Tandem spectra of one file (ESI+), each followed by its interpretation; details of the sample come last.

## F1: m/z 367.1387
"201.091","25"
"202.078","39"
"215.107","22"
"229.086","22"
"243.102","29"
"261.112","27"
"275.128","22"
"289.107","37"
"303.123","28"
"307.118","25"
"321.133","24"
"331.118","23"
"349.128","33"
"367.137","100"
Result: Fragment formulas: 349.128 C18H21O7+, 289.107 C16H17O5+, 243.102 C15H15O3+. Composition C18H23O8+; not identified further. tR 4.8 min.

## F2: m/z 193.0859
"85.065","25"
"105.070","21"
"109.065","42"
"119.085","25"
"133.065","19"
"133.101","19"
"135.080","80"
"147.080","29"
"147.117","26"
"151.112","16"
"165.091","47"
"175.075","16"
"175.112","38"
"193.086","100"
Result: Composition C11H13O3+; not identified further. tR 4.9 min.

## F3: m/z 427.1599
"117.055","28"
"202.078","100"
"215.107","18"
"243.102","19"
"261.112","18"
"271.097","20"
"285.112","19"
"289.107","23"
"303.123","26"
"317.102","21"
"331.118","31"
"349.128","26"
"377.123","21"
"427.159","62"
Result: Composition C20H27O10+; not identified further. tR 4.8 min.

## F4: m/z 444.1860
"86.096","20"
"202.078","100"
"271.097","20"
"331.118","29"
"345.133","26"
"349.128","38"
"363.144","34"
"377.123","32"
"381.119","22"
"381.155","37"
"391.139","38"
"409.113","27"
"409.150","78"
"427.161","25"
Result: Composition C20H30NO10+; not identified further. tR 4.7 min.

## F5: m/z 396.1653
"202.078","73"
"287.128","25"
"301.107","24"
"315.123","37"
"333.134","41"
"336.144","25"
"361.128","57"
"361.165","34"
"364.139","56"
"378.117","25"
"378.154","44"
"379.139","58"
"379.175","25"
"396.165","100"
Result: Fragment formulas: 379.139 C19H23O8+, 364.139 C18H22NO7+, 361.128 C19H21O7+. Composition C19H26NO8+; not identified further. tR 4.6 min.

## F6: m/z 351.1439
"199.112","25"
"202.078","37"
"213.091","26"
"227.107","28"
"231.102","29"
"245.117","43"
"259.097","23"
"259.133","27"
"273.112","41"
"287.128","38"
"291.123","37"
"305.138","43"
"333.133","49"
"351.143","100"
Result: Main product ions: 333.133 C18H21O6+, 305.138 C17H21O5+, 245.117 C15H17O3+. Composition C18H23O7+; not identified further. tR 5.1 min.

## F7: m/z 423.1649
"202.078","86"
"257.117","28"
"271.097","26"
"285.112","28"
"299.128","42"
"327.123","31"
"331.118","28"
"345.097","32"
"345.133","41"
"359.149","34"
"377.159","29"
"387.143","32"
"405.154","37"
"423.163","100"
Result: Fragments: 345.133 C19H21O6+, 299.128 C18H19O4+. Likely formula C21H26O9 ([M+H]+, ion C21H27O9+). tR 4.8 min.

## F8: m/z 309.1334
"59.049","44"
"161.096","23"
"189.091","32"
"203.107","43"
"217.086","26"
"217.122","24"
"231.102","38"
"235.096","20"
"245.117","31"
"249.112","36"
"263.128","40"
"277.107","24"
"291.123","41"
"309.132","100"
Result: Assigned ions: 291.123 C16H19O5+, 263.128 C15H19O4+, 203.107 C13H15O2+, 59.049 C3H7O+. Composition C16H21O6+; not identified further. tR 4.9 min.

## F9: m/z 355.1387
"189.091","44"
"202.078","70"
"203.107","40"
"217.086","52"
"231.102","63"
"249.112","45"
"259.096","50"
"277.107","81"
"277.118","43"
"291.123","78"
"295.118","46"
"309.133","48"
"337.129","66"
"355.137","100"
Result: Peaks explained: 291.123 C16H19O5+, 277.107 C15H17O5+. Likely formula C17H22O8 ([M+H]+, ion C17H23O8+). tR 4.5 min.

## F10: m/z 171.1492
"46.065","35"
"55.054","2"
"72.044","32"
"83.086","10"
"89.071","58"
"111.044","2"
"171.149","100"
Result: Fragments: 89.071 C3H9N2O+, 83.086 C6H11+, 72.044 C3H6NO+, 46.065 C2H8N+. [M+H]+ of C9H18N2O: 3-Cyclohexyl-1,1-dimethylurea, CN(C)C(=O)NC1CCCCC1. Likely class: Organic carbonic acids and derivatives. tR 5.3 min.
Ranked candidates for C9H18N2O [M+H]+: 3-Cyclohexyl-1,1-dimethylurea, CN(C)C(=O)NC1CCCCC1, p=91%; not listed, p=9%

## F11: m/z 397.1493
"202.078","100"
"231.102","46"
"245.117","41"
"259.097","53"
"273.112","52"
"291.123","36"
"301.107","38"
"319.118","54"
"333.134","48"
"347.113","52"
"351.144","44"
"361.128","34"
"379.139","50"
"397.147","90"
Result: Fragments: 319.118 C17H19O6+, 259.097 C15H15O4+. Likely formula C19H24O9 ([M+H]+, ion C19H25O9+). tR 4.8 min.

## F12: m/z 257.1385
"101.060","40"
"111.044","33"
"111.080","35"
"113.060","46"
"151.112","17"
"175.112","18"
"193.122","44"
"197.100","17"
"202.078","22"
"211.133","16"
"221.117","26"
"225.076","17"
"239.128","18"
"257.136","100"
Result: No confident match or formula. tR 4.7 min.

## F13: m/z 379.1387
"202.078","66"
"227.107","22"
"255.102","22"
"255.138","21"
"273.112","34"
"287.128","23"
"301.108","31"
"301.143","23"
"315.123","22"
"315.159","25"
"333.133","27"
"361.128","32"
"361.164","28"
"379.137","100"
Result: Main product ions: 361.128 C19H21O7+, 273.112 C16H17O4+. Composition C19H23O8+; not identified further. tR 5.0 min.

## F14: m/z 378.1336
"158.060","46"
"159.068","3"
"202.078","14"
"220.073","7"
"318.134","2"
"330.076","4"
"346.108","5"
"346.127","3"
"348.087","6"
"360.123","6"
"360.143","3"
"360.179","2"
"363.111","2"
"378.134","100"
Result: Main product ions: 360.123 C22H18NO4+, 158.060 C10H8NO+. Composition C22H20NO5+; not identified further. tR 4.7 min.

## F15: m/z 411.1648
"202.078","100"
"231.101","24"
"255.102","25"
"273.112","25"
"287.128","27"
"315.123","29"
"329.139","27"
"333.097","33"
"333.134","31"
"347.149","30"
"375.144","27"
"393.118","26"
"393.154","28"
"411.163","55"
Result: Fragments: 347.149 C19H23O6+, 333.134 C18H21O6+, 333.097 C17H17O7+. Likely formula C20H26O9 ([M+H]+, ion C20H27O9+). tR 4.4 min.

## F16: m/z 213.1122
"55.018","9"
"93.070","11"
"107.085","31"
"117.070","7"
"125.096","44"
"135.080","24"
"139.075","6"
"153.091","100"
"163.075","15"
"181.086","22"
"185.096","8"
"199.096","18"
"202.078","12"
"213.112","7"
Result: Main product ions: 153.091 C9H13O2+, 125.096 C8H13O+. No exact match. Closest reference: Papyracillic acid A, C=C1C(C)C(C)(O)OC12OC(=O)C=C2OC ([M+H]+ 227.0914), shifted by -13.9793 (+H2 -O). Formula C11H16O4, [M+H]+. Treat the relationship as a lead only. tR 5.3 min.

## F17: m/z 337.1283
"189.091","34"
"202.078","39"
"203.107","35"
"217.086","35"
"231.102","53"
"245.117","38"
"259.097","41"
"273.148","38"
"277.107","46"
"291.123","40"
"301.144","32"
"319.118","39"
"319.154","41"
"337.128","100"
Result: Fragment formulas: 277.107 C15H17O5+, 259.097 C15H15O4+, 231.102 C14H15O3+. Best ion formula, uncertain: C17H21O7+. tR 5.1 min.

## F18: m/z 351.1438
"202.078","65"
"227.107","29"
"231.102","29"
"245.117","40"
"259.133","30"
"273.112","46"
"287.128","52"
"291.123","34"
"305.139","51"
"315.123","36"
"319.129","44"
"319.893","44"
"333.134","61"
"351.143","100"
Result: Fragment formulas: 333.134 C18H21O6+, 305.139 C17H21O5+, 287.128 C17H19O4+, 273.112 C16H17O4+. Composition C18H23O7+; not identified further. tR 4.6 min.

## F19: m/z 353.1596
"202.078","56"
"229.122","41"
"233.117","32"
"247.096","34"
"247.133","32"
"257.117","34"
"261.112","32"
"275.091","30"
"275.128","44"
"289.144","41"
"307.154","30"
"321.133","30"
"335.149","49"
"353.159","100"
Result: Fragments: 335.149 C18H23O6+, 275.128 C16H19O4+. Likely formula C18H24O7 ([M+H]+, ion C18H25O7+). tR 5.5 min.

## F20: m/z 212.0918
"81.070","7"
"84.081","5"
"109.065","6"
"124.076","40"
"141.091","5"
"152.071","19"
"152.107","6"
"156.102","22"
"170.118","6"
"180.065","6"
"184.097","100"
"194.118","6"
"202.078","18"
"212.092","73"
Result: Composition C10H14NO4+; not identified further. tR 4.5 min.

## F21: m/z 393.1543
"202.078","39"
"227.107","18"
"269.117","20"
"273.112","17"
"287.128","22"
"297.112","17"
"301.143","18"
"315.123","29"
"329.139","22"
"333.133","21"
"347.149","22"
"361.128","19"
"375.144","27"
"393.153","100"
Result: Fragments: 375.144 C20H23O7+, 347.149 C19H23O6+, 329.139 C19H21O5+, 315.123 C18H19O5+. Composition C20H25O8+; not identified further. tR 5.4 min.

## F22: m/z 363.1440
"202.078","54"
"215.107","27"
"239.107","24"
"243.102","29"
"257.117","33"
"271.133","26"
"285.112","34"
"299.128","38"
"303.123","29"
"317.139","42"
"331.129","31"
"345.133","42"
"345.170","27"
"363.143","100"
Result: Main product ions: 345.133 C19H21O6+, 317.139 C18H21O5+, 299.128 C18H19O4+. Composition C19H23O7+; not identified further. tR 4.6 min.

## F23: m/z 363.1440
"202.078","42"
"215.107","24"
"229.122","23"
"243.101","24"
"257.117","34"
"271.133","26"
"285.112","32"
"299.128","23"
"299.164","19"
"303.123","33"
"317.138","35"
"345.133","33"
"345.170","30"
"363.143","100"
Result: Composition C19H23O7+; not identified further. tR 5.4 min.

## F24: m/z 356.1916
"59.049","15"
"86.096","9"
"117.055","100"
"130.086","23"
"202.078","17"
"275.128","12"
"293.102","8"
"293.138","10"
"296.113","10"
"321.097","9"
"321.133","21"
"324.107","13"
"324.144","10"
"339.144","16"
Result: Assigned ions: 117.055 C5H9O3+, 59.049 C3H7O+. Composition C14H30NO9+; not identified further. tR 4.4 min.

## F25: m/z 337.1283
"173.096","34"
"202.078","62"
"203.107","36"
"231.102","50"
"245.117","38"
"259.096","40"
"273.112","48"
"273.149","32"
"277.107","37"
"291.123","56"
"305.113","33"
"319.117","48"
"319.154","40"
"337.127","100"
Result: Composition C17H21O7+; not identified further. tR 4.6 min.

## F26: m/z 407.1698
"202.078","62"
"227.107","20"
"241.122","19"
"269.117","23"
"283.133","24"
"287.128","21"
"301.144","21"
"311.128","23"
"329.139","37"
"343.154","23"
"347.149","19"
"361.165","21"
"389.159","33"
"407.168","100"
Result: Composition C21H27O8+; not identified further. tR 5.4 min.

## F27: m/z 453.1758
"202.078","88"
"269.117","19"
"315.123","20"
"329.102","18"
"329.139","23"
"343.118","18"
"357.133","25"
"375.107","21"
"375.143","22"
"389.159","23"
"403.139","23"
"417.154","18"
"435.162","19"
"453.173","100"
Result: Fragments: 403.139 C21H23O8+, 389.159 C21H25O7+, 357.133 C20H21O6+, 329.139 C19H21O5+. Composition C22H29O10+; not identified further. tR 5.1 min.

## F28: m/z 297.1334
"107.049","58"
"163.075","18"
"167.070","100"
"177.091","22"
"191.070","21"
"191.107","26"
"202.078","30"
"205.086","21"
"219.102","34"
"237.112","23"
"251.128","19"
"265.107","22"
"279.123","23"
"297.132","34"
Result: Fragments: 219.102 C13H15O3+, 191.107 C12H15O2+, 167.070 C9H11O3+, 107.049 C7H7O+. Likely formula C15H20O6 ([M+H]+, ion C15H21O6+). tR 5.4 min.

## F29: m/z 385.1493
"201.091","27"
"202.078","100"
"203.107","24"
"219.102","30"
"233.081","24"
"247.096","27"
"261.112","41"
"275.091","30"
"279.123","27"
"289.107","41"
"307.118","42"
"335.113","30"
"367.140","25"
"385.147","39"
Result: Likely formula C18H24O9 ([M+H]+, ion C18H25O9+). tR 4.8 min.

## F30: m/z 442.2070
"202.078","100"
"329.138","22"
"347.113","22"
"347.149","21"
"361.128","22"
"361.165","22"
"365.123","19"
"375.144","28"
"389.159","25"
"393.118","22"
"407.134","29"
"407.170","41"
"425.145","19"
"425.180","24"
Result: Main product ions: 407.170 C21H27O8+, 389.159 C21H25O7+, 375.144 C20H23O7+. Likely formula C21H28O9 ([M+NH4]+, ion C21H32NO9+). tR 5.4 min.

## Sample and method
Source given for the study: environmental samples
Study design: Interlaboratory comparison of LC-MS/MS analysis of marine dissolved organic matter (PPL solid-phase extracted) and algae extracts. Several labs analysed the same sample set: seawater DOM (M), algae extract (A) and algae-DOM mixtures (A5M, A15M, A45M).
Extract: PPL solid-phase extraction
Method: laboratory 19
Material: algae extract 5% in marine DOM
Study: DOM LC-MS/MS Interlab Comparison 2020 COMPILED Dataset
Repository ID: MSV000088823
